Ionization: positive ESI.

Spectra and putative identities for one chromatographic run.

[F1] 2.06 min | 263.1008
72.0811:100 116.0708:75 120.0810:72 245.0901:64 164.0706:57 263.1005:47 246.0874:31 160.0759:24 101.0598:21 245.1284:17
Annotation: The ion is C11H16N2NaO4+. Another ion of the same compound would help confirm this. Estimated probability 0.92.
Peaks: m/z 72.0811 C4H10N+ | m/z 101.0598 C5H9O2+ | m/z 116.0708 C5H10NO2+ | m/z 120.0810 C8H10N+ | m/z 160.0759 C10H10NO+ | m/z 164.0706 C9H10NO2+ (C2H6NNaO2 lost) | m/z 245.0901 C11H14N2NaO3+ (H2O lost) | m/z 263.1005 precursor

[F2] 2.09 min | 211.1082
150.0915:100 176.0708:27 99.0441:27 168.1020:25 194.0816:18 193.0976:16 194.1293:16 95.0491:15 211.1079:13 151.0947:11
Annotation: C10H15N2O3+; most likely C10H14N2O3 as [M+H]+. No structure assigned. Estimated probability 0.92.
Peaks: m/z 95.0491 C6H7O+ | m/z 99.0441 C5H7O2+ | m/z 150.0915 C9H12NO+ (CH3NO2 lost) | m/z 168.1020 C9H14NO2+ (HNCO lost) | m/z 176.0708 C10H10NO2+ (H2O + NH3 lost) | m/z 193.0976 C10H13N2O2+ (H2O lost) | m/z 194.0816 C10H12NO3+ (NH3 lost) | m/z 211.1079 precursor

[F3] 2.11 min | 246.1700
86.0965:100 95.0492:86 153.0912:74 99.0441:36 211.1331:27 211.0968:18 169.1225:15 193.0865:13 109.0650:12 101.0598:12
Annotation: The ion is C12H24NO4+. Estimated probability 1.00.
Peaks: m/z 95.0492 C6H7O+ | m/z 99.0441 C5H7O2+ | m/z 101.0598 C5H9O2+ | m/z 109.0650 C7H9O+ | m/z 153.0912 C9H13O2+ (C3H11NO2 lost) | m/z 169.1225 C10H17O2+ (C2H7NO2 lost) | m/z 211.1331 C12H19O3+ (H2O + NH3 lost)

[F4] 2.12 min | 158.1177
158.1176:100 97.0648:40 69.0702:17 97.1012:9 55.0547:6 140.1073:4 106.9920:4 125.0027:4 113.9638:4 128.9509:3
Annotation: The ion is C8H16NO2+. Estimated probability 1.00.
Peaks: m/z 55.0547 C4H7+ | m/z 69.0702 C5H9+ (C3H7NO2 lost) | m/z 97.0648 C6H9O+ (C2H7NO lost) | m/z 97.1012 C7H13+ (CH3NO2 lost) | m/z 140.1073 C8H14NO+ (H2O lost) | m/z 158.1176 precursor

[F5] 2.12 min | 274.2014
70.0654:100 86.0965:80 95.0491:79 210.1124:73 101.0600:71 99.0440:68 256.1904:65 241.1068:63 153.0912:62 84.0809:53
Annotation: The ion is C14H28NO4+. Estimated probability 0.91.
Peaks: m/z 70.0654 C4H8N+ | m/z 84.0809 C5H10N+ | m/z 86.0965 C5H12N+ | m/z 95.0491 C6H7O+ | m/z 99.0440 C5H7O2+ | m/z 101.0600 C5H9O2+ | m/z 256.1904 C14H26NO3+ (H2O lost)

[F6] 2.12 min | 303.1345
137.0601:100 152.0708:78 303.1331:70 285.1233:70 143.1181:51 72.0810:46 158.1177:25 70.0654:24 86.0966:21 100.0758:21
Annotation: Tentative composition C16H19N2O4+. Estimated probability 0.59.
Peaks: m/z 70.0654 C4H8N+ | m/z 72.0810 C4H10N+ | m/z 86.0966 C5H12N+ | m/z 100.0758 C5H10NO+ | m/z 137.0601 C8H9O2+ | m/z 152.0708 C8H10NO2+ | m/z 285.1233 C16H17N2O3+ (H2O lost) | m/z 303.1331 precursor

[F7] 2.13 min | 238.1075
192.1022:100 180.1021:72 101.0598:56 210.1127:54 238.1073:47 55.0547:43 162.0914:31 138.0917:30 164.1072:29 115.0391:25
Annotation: The ion is C12H16NO4+. Estimated probability 0.99.
Peaks: m/z 55.0547 C4H7+ | m/z 101.0598 C5H9O2+ | m/z 115.0391 C5H7O3+ | m/z 138.0917 C8H12NO+ | m/z 162.0914 C10H12NO+ (C2H4O3 lost) | m/z 164.1072 C10H14NO+ (C2H2O3 lost) | m/z 180.1021 C10H14NO2+ (C2H2O2 lost) | m/z 192.1022 C11H14NO2+ (CH2O2 lost) | m/z 210.1127 C11H16NO3+ (CO lost) | m/z 238.1073 precursor

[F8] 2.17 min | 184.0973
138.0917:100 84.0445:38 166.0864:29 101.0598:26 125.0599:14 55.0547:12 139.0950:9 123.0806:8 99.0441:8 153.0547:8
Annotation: The ion is C9H14NO3+. Estimated probability 1.00.
Peaks: m/z 55.0547 C4H7+ | m/z 84.0445 C4H6NO+ | m/z 99.0441 C5H7O2+ (C4H7NO lost) | m/z 101.0598 C5H9O2+ (C4H5NO lost) | m/z 123.0806 C8H11O+ (CH3NO2 lost) | m/z 125.0599 C7H9O2+ (C2H5NO lost) | m/z 138.0917 C8H12NO+ (CH2O2 lost) | m/z 153.0547 C8H9O3+ (CH5N lost) | m/z 166.0864 C9H12NO2+ (H2O lost)

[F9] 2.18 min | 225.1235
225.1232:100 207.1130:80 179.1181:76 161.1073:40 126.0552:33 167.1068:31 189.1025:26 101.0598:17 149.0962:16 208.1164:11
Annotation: The ion is C11H17N2O3+. Estimated probability 1.00.
Peaks: m/z 101.0598 C5H9O2+ | m/z 126.0552 C6H8NO2+ (C5H9NO lost) | m/z 149.0962 C10H13O+ (CH4N2O2 lost) | m/z 161.1073 C10H13N2+ (CH2O2 + H2O lost) | m/z 167.1068 C10H15O2+ (CH2N2O lost) | m/z 179.1181 C10H15N2O+ (CH2O2 lost) | m/z 189.1025 C11H13N2O+ (2 H2O lost) | m/z 207.1130 C11H15N2O2+ (H2O lost) | m/z 225.1232 precursor

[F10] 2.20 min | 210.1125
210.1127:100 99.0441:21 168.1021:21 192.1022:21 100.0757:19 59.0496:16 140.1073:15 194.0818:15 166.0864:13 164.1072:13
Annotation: The ion is C11H16NO3+. Estimated probability 0.99.
Peaks: m/z 59.0496 C3H7O+ | m/z 99.0441 C5H7O2+ | m/z 100.0757 C5H10NO+ | m/z 140.1073 C8H14NO+ (C3H2O2 lost) | m/z 164.1072 C10H14NO+ (CH2O2 lost) | m/z 166.0864 C9H12NO2+ (C2H4O lost) | m/z 168.1021 C9H14NO2+ (C2H2O lost) | m/z 192.1022 C11H14NO2+ (H2O lost) | m/z 194.0818 C10H12NO3+ (CH4 lost) | m/z 210.1127 precursor

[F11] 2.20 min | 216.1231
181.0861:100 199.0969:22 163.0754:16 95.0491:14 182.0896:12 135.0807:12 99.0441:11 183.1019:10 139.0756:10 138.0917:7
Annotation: C10H18NO4+; most likely C10H14O4 as [M+NH4]+. No structure assigned. Estimated probability 0.98.
Candidates for C10H14O4 [M+NH4]+, with the chance of each: 1-(2-methyl-5-oxooxolan-2-yl)pentane-1,4-dione, CC(=O)CCC(=O)C1(C)CCC(=O)O1, p=0.15 | 5-methyl-5-[(5-oxooxolan-2-yl)methyl]oxolan-2-one, CC1(CC2CCC(=O)O2)CCC(=O)O1, p=0.03 | something else, p=0.82
Peaks: m/z 95.0491 C6H7O+ | m/z 99.0441 C5H7O2+ | m/z 135.0807 C9H11O+ (CH7NO3 lost) | m/z 139.0756 C8H11O2+ (C2H7NO2 lost) | m/z 163.0754 C10H11O2+ (2 H2O + NH3 lost) | m/z 181.0861 C10H13O3+ (H2O + NH3 lost) | m/z 199.0969 C10H15O4+ (NH3 lost)

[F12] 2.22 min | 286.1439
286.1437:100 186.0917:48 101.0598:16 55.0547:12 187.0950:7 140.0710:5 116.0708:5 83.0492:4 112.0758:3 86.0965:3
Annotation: The ion is C17H20NO3+. Estimated probability 1.00.
Peaks: m/z 55.0547 C4H7+ | m/z 83.0492 C5H7O+ | m/z 86.0965 C5H12N+ | m/z 101.0598 C5H9O2+ | m/z 112.0758 C6H10NO+ | m/z 116.0708 C5H10NO2+ | m/z 140.0710 C7H10NO2+ | m/z 186.0917 C12H12NO+ | m/z 286.1437 precursor

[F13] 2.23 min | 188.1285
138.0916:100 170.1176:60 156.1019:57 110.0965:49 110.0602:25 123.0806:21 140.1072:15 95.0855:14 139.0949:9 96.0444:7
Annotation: C9H18NO3+; most likely C9H17NO3 as [M+H]+. No structure assigned. Estimated probability 0.99.
Peaks: m/z 95.0855 C7H11+ (C2H7NO3 lost) | m/z 96.0444 C5H6NO+ (C4H12O2 lost) | m/z 110.0602 C6H8NO+ (C3H10O2 lost) | m/z 110.0965 C7H12N+ (C2H6O3 lost) | m/z 123.0806 C8H11O+ (CH7NO2 lost) | m/z 138.0916 C8H12NO+ (CH6O2 lost) | m/z 140.1072 C8H14NO+ (CH4O2 lost) | m/z 156.1019 C8H14NO2+ (CH4O lost) | m/z 170.1176 C9H16NO2+ (H2O lost)

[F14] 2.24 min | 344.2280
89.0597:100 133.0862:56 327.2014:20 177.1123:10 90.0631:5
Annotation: C14H30O8, seen as [M+NH4]+; assigned to heptaethylene glycol, OCCOCCOCCOCCOCCOCCOCCO. Estimated probability 0.96.
Candidates for C14H30O8 [M+NH4]+, with the chance of each: heptaethylene glycol, OCCOCCOCCOCCOCCOCCOCCO, p=0.96 | something else, p=0.04
Peaks: m/z 89.0597 C4H9O2+ (*CCOCCO) | m/z 133.0862 C6H13O3+ (*CCOCCOCCO) | m/z 177.1123 C8H17O4+ (*CCOCCOCCOCCO) | m/z 327.2014 C14H31O8+ (NH3 lost)

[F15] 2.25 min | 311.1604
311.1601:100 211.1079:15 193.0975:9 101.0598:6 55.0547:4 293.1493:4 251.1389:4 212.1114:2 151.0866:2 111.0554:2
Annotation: Tentative composition C15H23N2O5+. Estimated probability 0.68.
Candidates for C15H22N2O5 [M+H]+, with the chance of each: 5-[[3-(4-carboxybutoxy)-2-pyridinyl]amino]pentanoic acid, O=C(O)CCCCNc1ncccc1OCCCCC(=O)O, p=0.31 | O=C(O)CCCCN(CCCCC(=O)O)c1ncccc1O (in silico), p=0.03 | something else, p=0.66
Peaks: m/z 55.0547 C4H7+ | m/z 101.0598 C5H9O2+ | m/z 111.0554 C5H7N2O+ | m/z 151.0866 C8H11N2O+ | m/z 193.0975 C10H13N2O2+ | m/z 211.1079 C10H15N2O3+ | m/z 251.1389 C13H19N2O3+ (C2H4O2 lost) | m/z 293.1493 C15H21N2O4+ (H2O lost) | m/z 311.1601 precursor

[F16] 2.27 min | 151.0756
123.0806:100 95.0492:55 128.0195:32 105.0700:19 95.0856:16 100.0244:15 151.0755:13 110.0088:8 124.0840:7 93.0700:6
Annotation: The ion is C9H11O2+. Estimated probability 0.96.
Peaks: m/z 93.0700 C7H9+ (C2H2O2 lost) | m/z 95.0492 C6H7O+ (C3H4O lost) | m/z 95.0856 C7H11+ (C2O2 lost) | m/z 105.0700 C8H9+ (CH2O2 lost) | m/z 123.0806 C8H11O+ (CO lost) | m/z 151.0755 precursor

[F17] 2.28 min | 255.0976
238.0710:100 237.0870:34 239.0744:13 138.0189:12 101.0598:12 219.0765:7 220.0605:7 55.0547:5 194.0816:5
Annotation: The ion is C11H15N2O5+. Estimated probability 1.00.
Peaks: m/z 55.0547 C4H7+ | m/z 101.0598 C5H9O2+ | m/z 138.0189 C6H4NO3+ | m/z 194.0816 C10H12NO3+ (CH3NO2 lost) | m/z 219.0765 C11H11N2O3+ (2 H2O lost) | m/z 220.0605 C11H10NO4+ (H2O + NH3 lost) | m/z 237.0870 C11H13N2O4+ (H2O lost) | m/z 238.0710 C11H12NO5+ (NH3 lost)

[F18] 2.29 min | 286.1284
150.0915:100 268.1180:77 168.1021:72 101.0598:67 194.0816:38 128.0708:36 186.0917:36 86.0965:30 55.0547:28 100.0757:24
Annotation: The ion is C13H20NO6+. Estimated probability 0.99.
Peaks: m/z 55.0547 C4H7+ | m/z 86.0965 C5H12N+ | m/z 100.0757 C5H10NO+ | m/z 101.0598 C5H9O2+ | m/z 128.0708 C6H10NO2+ | m/z 150.0915 C9H12NO+ | m/z 168.1021 C9H14NO2+ | m/z 186.0917 C12H12NO+ | m/z 194.0816 C10H12NO3+ (C3H8O3 lost) | m/z 268.1180 C13H18NO5+ (H2O lost)

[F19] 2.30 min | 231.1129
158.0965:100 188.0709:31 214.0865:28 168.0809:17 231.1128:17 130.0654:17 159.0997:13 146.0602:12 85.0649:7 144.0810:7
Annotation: Tetrahydroharman-3-carboxylic acid, C13H14N2O2, [M+H]+, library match (level 2). SMILES CC1NC(C(=O)O)Cc2c1[nH]c1ccccc21.
Peaks: m/z 130.0654 C9H8N+ indolylmethyl (quinolinium) | m/z 144.0810 C10H10N+ (C3H5NO2 lost) | m/z 146.0602 C9H8NO+ (C4H7NO lost) | m/z 158.0965 C11H12N+ (C2H3NO2 lost) | m/z 168.0809 C12H10N+ (CH5NO2 lost) | m/z 188.0709 C11H10NO2+ (C2H5N lost) | m/z 214.0865 C13H12NO2+ (NH3 lost) | m/z 231.1128 precursor

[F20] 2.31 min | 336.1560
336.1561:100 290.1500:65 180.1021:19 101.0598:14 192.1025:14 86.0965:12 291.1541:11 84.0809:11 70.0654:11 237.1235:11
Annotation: Formula C16H21N3O5 ([M+H]+), rings plus double bonds: 8. No structure assigned.
Peaks: m/z 70.0654 C4H8N+ | m/z 84.0809 C5H10N+ | m/z 86.0965 C5H12N+ | m/z 101.0598 C5H9O2+ | m/z 180.1021 C10H14NO2+ | m/z 192.1025 C11H14NO2+ | m/z 237.1235 C12H17N2O3+ (C4H5NO2 lost) | m/z 290.1500 C15H20N3O3+ (CH2O2 lost) | m/z 336.1561 precursor

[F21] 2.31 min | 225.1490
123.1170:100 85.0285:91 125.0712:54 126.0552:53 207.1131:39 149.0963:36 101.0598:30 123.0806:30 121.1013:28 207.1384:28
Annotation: C13H21O3+; most likely C13H20O3 as [M+H]+. No structure assigned. Estimated probability 0.97.
Peaks: m/z 85.0285 C4H5O2+ | m/z 101.0598 C5H9O2+ | m/z 121.1013 C9H13+ | m/z 123.0806 C8H11O+ | m/z 123.1170 C9H15+ | m/z 149.0963 C10H13O+ (C3H8O2 lost) | m/z 207.1384 C13H19O2+ (H2O lost)

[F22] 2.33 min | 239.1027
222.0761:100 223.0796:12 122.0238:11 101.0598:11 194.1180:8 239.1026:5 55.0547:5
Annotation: The ion is C11H15N2O4+. Estimated probability 0.97.
Peaks: m/z 55.0547 C4H7+ | m/z 101.0598 C5H9O2+ | m/z 122.0238 C6H4NO2+ | m/z 222.0761 C11H12NO4+ (NH3 lost) | m/z 239.1026 precursor

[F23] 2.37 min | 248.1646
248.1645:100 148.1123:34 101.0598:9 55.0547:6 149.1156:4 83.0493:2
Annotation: The ion is C15H22NO2+. Estimated probability 1.00.
Peaks: m/z 55.0547 C4H7+ | m/z 83.0493 C5H7O+ | m/z 101.0598 C5H9O2+ | m/z 148.1123 C10H14N+ | m/z 248.1645 precursor

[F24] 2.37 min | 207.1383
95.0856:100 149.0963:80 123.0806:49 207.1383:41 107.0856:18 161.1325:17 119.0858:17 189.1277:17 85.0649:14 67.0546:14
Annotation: The ion is C13H19O2+. Estimated probability 1.00. Co-elutes with F21, which gives this ion as a fragment: possibly formed in the source.
Peaks: m/z 67.0546 C5H7+ | m/z 85.0649 C5H9O+ | m/z 95.0856 C7H11+ | m/z 107.0856 C8H11+ | m/z 119.0858 C9H11+ (C4H8O2 lost) | m/z 123.0806 C8H11O+ (C5H8O lost) | m/z 149.0963 C10H13O+ (C3H6O lost) | m/z 161.1325 C12H17+ (CH2O2 lost) | m/z 189.1277 C13H17O+ (H2O lost) | m/z 207.1383 precursor

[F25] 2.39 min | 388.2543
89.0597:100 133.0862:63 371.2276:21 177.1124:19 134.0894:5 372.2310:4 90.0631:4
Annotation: C16H34O9, seen as [M+NH4]+; assigned to Octaethylene glycol, OCCOCCOCCOCCOCCOCCOCCOCCO. Class: Organooxygen compounds. Estimated probability 0.90.
Candidates for C16H34O9 [M+NH4]+, with the chance of each: Octaethylene glycol, OCCOCCOCCOCCOCCOCCOCCOCCO, p=0.90 | something else, p=0.10
Peaks: m/z 89.0597 C4H9O2+ (*CCOCCO) | m/z 133.0862 C6H13O3+ (*CCOCCOCCO) | m/z 177.1124 C8H17O4+ (*CCOCCOCCOCCO) | m/z 371.2276 C16H35O9+ (NH3 lost)

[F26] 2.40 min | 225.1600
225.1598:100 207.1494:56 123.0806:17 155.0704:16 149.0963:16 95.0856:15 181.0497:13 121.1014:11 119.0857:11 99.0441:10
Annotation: Tentative composition C12H21N2O2+. Estimated probability 0.90.
Peaks: m/z 95.0856 C7H11+ | m/z 99.0441 C5H7O2+ | m/z 119.0857 C9H11+ | m/z 121.1014 C9H13+ | m/z 123.0806 C8H11O+ | m/z 149.0963 C10H13O+ (C2H8N2O lost) | m/z 207.1494 C12H19N2O+ (H2O lost) | m/z 225.1598 precursor

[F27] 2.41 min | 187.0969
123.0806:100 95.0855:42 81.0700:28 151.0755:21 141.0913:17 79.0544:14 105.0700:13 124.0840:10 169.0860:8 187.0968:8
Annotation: The ion is C9H15O4+. Estimated probability 1.00.
Peaks: m/z 79.0544 C6H7+ | m/z 81.0700 C6H9+ | m/z 95.0855 C7H11+ (C2H4O4 lost) | m/z 105.0700 C8H9+ (CH6O4 lost) | m/z 123.0806 C8H11O+ (CH2O2 + H2O lost) | m/z 141.0913 C8H13O2+ (CH2O2 lost) | m/z 151.0755 C9H11O2+ (2 H2O lost) | m/z 169.0860 C9H13O3+ (H2O lost) | m/z 187.0968 precursor

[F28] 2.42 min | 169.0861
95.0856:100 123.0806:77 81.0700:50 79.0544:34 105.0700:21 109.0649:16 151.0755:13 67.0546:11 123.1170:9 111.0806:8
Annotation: The ion is C9H13O3+. Estimated probability 1.00.
Peaks: m/z 67.0546 C5H7+ | m/z 79.0544 C6H7+ (C3H6O3 lost) | m/z 81.0700 C6H9+ (C3H4O3 lost) | m/z 95.0856 C7H11+ (C2H2O3 lost) | m/z 105.0700 C8H9+ (CH2O2 + H2O lost) | m/z 109.0649 C7H9O+ (C2H4O2 lost) | m/z 111.0806 C7H11O+ (C2H2O2 lost) | m/z 123.0806 C8H11O+ (CH2O2 lost) | m/z 151.0755 C9H11O2+ (H2O lost)

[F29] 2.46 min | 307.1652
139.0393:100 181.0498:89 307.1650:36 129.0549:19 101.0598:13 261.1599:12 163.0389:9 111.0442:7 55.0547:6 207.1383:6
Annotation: The ion is C16H23N2O4+. Estimated probability 0.97.
Peaks: m/z 55.0547 C4H7+ | m/z 101.0598 C5H9O2+ | m/z 111.0442 C6H7O2+ | m/z 129.0549 C6H9O3+ | m/z 139.0393 C7H7O3+ | m/z 163.0389 C9H7O3+ | m/z 181.0498 C9H9O4+ | m/z 207.1383 C13H19O2+ | m/z 261.1599 C15H21N2O2+ (CH2O2 lost) | m/z 307.1650 precursor

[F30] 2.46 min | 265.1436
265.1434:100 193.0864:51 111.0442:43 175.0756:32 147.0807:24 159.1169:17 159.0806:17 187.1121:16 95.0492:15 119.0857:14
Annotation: The ion is C15H21O4+. Estimated probability 1.00.
Peaks: m/z 95.0492 C6H7O+ | m/z 111.0442 C6H7O2+ | m/z 119.0857 C9H11+ | m/z 147.0807 C10H11O+ | m/z 159.0806 C11H11O+ | m/z 159.1169 C12H15+ | m/z 175.0756 C11H11O2+ (C4H10O2 lost) | m/z 187.1121 C13H15O+ (C2H6O3 lost) | m/z 193.0864 C11H13O3+ (C4H8O lost) | m/z 265.1434 precursor

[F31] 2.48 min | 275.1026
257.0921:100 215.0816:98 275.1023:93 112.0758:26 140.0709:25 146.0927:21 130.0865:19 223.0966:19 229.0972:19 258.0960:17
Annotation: C14H15N2O4+; most likely C14H14N2O4 as [M+H]+. No structure assigned. Estimated probability 0.75.
Peaks: m/z 112.0758 C6H10NO+ | m/z 140.0709 C7H10NO2+ | m/z 215.0816 C12H11N2O2+ (C2H4O2 lost) | m/z 229.0972 C13H13N2O2+ (CH2O2 lost) | m/z 257.0921 C14H13N2O3+ (H2O lost) | m/z 275.1023 precursor

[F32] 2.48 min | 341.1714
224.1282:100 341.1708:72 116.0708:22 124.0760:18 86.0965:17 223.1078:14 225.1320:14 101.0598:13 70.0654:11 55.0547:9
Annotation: C16H25N2O6+; most likely C16H24N2O6 as [M+H]+. No structure assigned. Estimated probability 0.76.
Candidates for C16H24N2O6 [M+H]+, with the chance of each: Miridesap, O=C(O)C1CCCN1C(=O)CCCCC(=O)N1CCCC1C(=O)O, p=0.25 | something else, p=0.75
Peaks: m/z 55.0547 C4H7+ | m/z 70.0654 C4H8N+ | m/z 86.0965 C5H12N+ | m/z 101.0598 C5H9O2+ | m/z 116.0708 C5H10NO2+ | m/z 124.0760 C7H10NO+ | m/z 223.1078 C11H15N2O3+ | m/z 224.1282 C12H18NO3+ | m/z 341.1708 precursor

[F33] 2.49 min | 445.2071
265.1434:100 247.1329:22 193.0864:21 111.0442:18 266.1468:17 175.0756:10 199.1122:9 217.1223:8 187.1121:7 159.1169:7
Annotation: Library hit: C1(OC2CC3(C)COC(C)(C2)C3(O)C=CC(C)=CC(=O)O)OC(CO)C(O)C(O)C1O; C21H32O10; [M+H]+. Regioisomers cannot be ruled out by MS2.
Peaks: m/z 111.0442 C6H7O2+ | m/z 159.1169 C12H15+ | m/z 175.0756 C11H11O2+ | m/z 187.1121 C13H15O+ | m/z 193.0864 C11H13O3+ | m/z 199.1122 C14H15O+ | m/z 217.1223 C14H17O2+ | m/z 247.1329 C15H19O3+ | m/z 265.1434 C15H21O4+

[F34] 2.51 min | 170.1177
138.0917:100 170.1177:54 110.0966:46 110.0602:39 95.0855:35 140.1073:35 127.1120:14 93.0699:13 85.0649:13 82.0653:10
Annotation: The ion is C9H16NO2+. Estimated probability 1.00.
Peaks: m/z 82.0653 C5H8N+ (C4H8O2 lost) | m/z 85.0649 C5H9O+ (C4H7NO lost) | m/z 93.0699 C7H9+ (C2H7NO2 lost) | m/z 95.0855 C7H11+ (C2H5NO2 lost) | m/z 110.0602 C6H8NO+ (C3H8O lost) | m/z 110.0966 C7H12N+ (C2H4O2 lost) | m/z 127.1120 C8H15O+ (HNCO lost) | m/z 138.0917 C8H12NO+ (CH4O lost) | m/z 140.1073 C8H14NO+ (CH2O lost) | m/z 170.1177 precursor

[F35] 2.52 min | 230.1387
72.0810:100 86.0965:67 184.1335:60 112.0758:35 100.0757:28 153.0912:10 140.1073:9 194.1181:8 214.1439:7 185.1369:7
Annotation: C11H20NO4+; most likely C11H19NO4 as [M+H]+. No structure assigned. Estimated probability 0.94.
Candidates for C11H19NO4 [M+H]+, with the chance of each: CCC(C)C(=O)C(=O)NC(C(=O)O)C(C)C (in silico), p=0.09 | 3-methyl-2-(5-oxohexanoylamino)butanoic acid, CC(=O)CCCC(=O)NC(C(=O)O)C(C)C, p=0.07 | something else, p=0.84
Peaks: m/z 72.0810 C4H10N+ | m/z 86.0965 C5H12N+ | m/z 100.0757 C5H10NO+ | m/z 112.0758 C6H10NO+ | m/z 140.1073 C8H14NO+ (C3H6O3 lost) | m/z 153.0912 C9H13O2+ (C2H7NO2 lost) | m/z 184.1335 C10H18NO2+ (CH2O2 lost) | m/z 194.1181 C11H16NO2+ (2 H2O lost)

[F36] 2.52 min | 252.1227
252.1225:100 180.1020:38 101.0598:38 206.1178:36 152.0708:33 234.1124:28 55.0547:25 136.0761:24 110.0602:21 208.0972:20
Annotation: The ion is C13H18NO4+. Estimated probability 1.00.
Peaks: m/z 55.0547 C4H7+ | m/z 101.0598 C5H9O2+ | m/z 110.0602 C6H8NO+ | m/z 136.0761 C8H10NO+ | m/z 152.0708 C8H10NO2+ | m/z 180.1020 C10H14NO2+ (C3H4O2 lost) | m/z 206.1178 C12H16NO2+ (CH2O2 lost) | m/z 208.0972 C11H14NO3+ (C2H4O lost) | m/z 234.1124 C13H16NO3+ (H2O lost) | m/z 252.1225 precursor

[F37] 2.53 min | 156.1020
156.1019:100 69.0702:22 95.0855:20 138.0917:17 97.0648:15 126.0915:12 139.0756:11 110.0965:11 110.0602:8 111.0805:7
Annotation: The ion is C8H14NO2+. Estimated probability 0.99.
Peaks: m/z 69.0702 C5H9+ (C3H5NO2 lost) | m/z 95.0855 C7H11+ (CH3NO2 lost) | m/z 97.0648 C6H9O+ (C2H5NO lost) | m/z 110.0602 C6H8NO+ (C2H6O lost) | m/z 110.0965 C7H12N+ (CH2O2 lost) | m/z 111.0805 C7H11O+ (CH3NO lost) | m/z 126.0915 C7H12NO+ (CH2O lost) | m/z 138.0917 C8H12NO+ (H2O lost) | m/z 139.0756 C8H11O2+ (NH3 lost) | m/z 156.1019 precursor

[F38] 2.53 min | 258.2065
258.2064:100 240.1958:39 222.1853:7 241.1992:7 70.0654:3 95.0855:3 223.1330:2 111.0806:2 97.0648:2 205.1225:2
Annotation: The ion is C14H28NO3+. Estimated probability 1.00.
Peaks: m/z 70.0654 C4H8N+ | m/z 95.0855 C7H11+ | m/z 97.0648 C6H9O+ | m/z 111.0806 C7H11O+ | m/z 222.1853 C14H24NO+ (2 H2O lost) | m/z 240.1958 C14H26NO2+ (H2O lost) | m/z 258.2064 precursor
